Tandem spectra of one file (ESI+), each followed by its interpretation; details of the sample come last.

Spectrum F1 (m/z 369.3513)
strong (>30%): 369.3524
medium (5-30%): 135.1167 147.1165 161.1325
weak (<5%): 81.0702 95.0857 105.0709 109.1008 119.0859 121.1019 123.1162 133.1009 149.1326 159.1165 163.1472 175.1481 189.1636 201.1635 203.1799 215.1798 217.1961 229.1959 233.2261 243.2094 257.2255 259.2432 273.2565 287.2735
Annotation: Ion formula C27H45+; adduct and structure open. Retention time: 10.5 min.
Peak assignments: 81.0702: C6H9+; 95.0857: C7H11+; 105.0709: C8H9+; 109.1008: C8H13+; 119.0859: C9H11+; 121.1019: C9H13+; 123.1162: C9H15+; 133.1009: C10H13+; 135.1167: C10H15+; 147.1165: C11H15+; 149.1326: C11H17+; 159.1165: C12H15+; 161.1325: C12H17+; 163.1472: C12H19+; 175.1481: C13H19+ (loss of C14H26); 189.1636: C14H21+ (loss of C13H24); 201.1635: C15H21+ (loss of C12H24); 203.1799: C15H23+ (loss of C12H22); 215.1798: C16H23+ (loss of C11H22); 217.1961: C16H25+ (loss of C11H20); 229.1959: C17H25+ (loss of C10H20); 233.2261: C17H29+ (loss of C10H16); 243.2094: C18H27+ (loss of C9H18); 257.2255: C19H29+ (loss of C8H16); 259.2432: C19H31+ (loss of C8H14); 273.2565: C20H33+ (loss of C7H12); 287.2735: C21H35+ (loss of C6H10); 369.3524: C27H45+ (precursor)

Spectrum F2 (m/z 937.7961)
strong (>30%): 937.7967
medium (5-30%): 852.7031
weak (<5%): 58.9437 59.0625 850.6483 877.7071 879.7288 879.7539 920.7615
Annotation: Ion formula C59H105N2O6+; adduct and structure open. Another ion of the same compound would help confirm this. Retention time: 10.1 min.
Peak assignments: 852.7031: C54H94NO6+ (loss of C5H11N); 879.7539: C56H99N2O5+ (loss of C3H6O); 937.7967: C59H105N2O6+ (precursor)

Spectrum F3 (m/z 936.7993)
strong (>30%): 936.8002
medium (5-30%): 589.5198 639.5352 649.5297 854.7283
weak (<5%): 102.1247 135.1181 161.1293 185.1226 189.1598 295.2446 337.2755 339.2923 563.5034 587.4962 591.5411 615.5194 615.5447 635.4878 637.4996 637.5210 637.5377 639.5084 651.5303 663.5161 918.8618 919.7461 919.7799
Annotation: Ion formula C60H106NO6+; adduct and structure open. Likely class: Glycerolipids. Retention time: 10.3 min.
Peak assignments: 337.2755: C21H37O3+; 339.2923: C24H37N+•; 563.5034: C36H67O4+; 589.5198: C38H69O4+; 591.5411: C41H69NO+•; 635.4878: C41H65NO4+•; 637.5210: C42H69O4+; 637.5377: C39H73O6+; 639.5352: C42H71O4+; 649.5297: C39H71NO6+•; 854.7283: C54H96NO6+ (loss of C6H10); 919.7799: C60H103O6+ (loss of NH3); 936.8002: C60H106NO6+ (precursor)

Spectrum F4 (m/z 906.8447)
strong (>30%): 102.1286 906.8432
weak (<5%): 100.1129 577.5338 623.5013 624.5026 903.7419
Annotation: Ion formula C57H112NO6+; adduct and structure open. Retention time: 10.3 min.

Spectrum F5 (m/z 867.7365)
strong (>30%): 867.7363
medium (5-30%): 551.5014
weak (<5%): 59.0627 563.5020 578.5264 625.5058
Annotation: Ion formula probably C54H100NaO6+. Retention time: 10.5 min.

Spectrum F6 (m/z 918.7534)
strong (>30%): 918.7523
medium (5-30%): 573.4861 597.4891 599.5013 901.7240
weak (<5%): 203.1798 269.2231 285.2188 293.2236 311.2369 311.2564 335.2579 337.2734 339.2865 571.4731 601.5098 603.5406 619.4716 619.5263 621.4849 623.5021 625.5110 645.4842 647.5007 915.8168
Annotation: Level 3: TG 56:9 | C59H96O6 | [M+NH4]+. Retention time: 9.9 min.
Peak assignments: 311.2369: C22H31O+; 311.2564: C19H35O3+; 337.2734: C21H37O3+; 571.4731: C37H63O4+; 573.4861: C37H65O4+; 597.4891: C39H65O4+; 599.5013: C39H67O4+; 619.4716: C41H63O4+; 619.5263: C39H71O5+; 621.4849: C41H65O4+; 623.5021: C41H67O4+; 645.4842: C43H65O4+; 647.5007: C43H67O4+; 901.7240: C59H97O6+ (loss of NH3); 918.7523: C59H100NO6+ (precursor)

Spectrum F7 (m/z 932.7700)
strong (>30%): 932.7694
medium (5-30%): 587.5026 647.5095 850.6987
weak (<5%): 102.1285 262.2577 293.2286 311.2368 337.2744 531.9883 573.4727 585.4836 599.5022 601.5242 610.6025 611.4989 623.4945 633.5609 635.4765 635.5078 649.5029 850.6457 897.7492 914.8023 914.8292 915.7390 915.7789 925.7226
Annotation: Precursor ion composition C60H102NO6+; no structure assigned. Retention time: 10.0 min.
Peak assignments: 311.2368: C22H31O+; 337.2744: C21H37O3+; 587.5026: C38H67O4+; 599.5022: C39H67O4+; 635.5078: C42H67O4+; 647.5095: C39H69NO6+•; 649.5029: C42H67NO4+•; 915.7390: C60H99O6+ (loss of NH3); 932.7694: C60H102NO6+ (precursor)

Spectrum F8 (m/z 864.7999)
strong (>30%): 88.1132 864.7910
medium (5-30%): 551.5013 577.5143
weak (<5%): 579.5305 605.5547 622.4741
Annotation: Ion formula C54H106NO6+; adduct and structure open. Likely class: Glycerolipids. Retention time: 10.1 min.
Peak assignments: 551.5013: C35H67O4+; 605.5547: C39H73O4+

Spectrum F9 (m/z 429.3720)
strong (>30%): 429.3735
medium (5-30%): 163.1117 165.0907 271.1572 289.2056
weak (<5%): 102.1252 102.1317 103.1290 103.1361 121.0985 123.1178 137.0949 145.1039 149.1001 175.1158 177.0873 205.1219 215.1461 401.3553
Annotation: Ion formula C29H49O2+; adduct and structure open. Retention time: 10.8 min.
Peak assignments: 123.1178: C9H15+; 163.1117: C11H15O+; 165.0907: C10H13O2+; 205.1219: C13H17O2+; 429.3735: C29H49O2+ (precursor)

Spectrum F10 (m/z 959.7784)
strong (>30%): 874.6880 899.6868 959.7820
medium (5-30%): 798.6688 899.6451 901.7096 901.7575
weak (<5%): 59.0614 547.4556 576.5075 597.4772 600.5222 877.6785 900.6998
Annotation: Ion formula C61H103N2O6+; adduct and structure open. Another ion of the same compound would help confirm this. Retention time: 9.9 min.
Peak assignments: 600.5222: C35H70NO6+; 874.6880: C56H92NO6+ (loss of C5H11N); 901.7096: C57H93N2O6+ (loss of C4H10); 959.7820: C61H103N2O6+ (precursor)

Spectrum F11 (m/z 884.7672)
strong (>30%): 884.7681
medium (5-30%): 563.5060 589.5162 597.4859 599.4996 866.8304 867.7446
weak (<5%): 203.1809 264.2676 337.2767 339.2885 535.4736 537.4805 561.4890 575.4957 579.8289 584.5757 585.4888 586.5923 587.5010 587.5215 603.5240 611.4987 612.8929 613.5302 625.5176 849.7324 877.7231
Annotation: Level 3: TG 53:5 | C56H98O6 | [M+NH4]+. Retention time: 10.2 min.
Peak assignments: 203.1809: C15H23+; 264.2676: C18H34N+; 339.2885: C21H39O3+; 535.4736: C34H63O4+; 561.4890: C36H65O4+; 563.5060: C36H67O4+; 584.5757: C40H74NO+; 585.4888: C38H65O4+; 586.5923: C40H76NO+; 587.5010: C38H67O4+; 587.5215: C35H71O6+; 589.5162: C38H69O4+; 597.4859: C39H65O4+; 625.5176: C41H69O4+; 849.7324: C56H97O5+ (loss of H2O + NH3); 867.7446: C56H99O6+ (loss of NH3); 884.7681: C56H102NO6+ (precursor)

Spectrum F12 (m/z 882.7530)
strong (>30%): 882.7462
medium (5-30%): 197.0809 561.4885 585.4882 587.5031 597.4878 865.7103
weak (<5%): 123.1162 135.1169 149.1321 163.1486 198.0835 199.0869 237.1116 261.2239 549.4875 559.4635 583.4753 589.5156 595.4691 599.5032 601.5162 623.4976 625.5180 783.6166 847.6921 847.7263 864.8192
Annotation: Formula only (level 4): ion C56H100NO6+; adduct uncertain. Retention time: 10.0 min.
Peak assignments: 123.1162: C9H15+; 135.1169: C10H15+; 149.1321: C11H17+; 163.1486: C12H19+; 197.0809: C10H13O4+; 237.1116: C13H17O4+; 549.4875: C35H65O4+; 561.4885: C36H65O4+; 583.4753: C38H63O4+; 585.4882: C38H65O4+; 587.5031: C38H67O4+; 589.5156: C38H69O4+; 595.4691: C39H63O4+; 597.4878: C39H65O4+; 599.5032: C39H67O4+; 601.5162: C39H69O4+; 625.5180: C41H69O4+; 882.7462: C56H100NO6+ (precursor)

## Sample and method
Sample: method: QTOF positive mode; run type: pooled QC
Study: Metabolomics Workbench ST000777 - GNPS - Metabolic Adaptations to Chronic and Acute Exercise in Overweight Adults (ATX-Study) preliminary data
Repository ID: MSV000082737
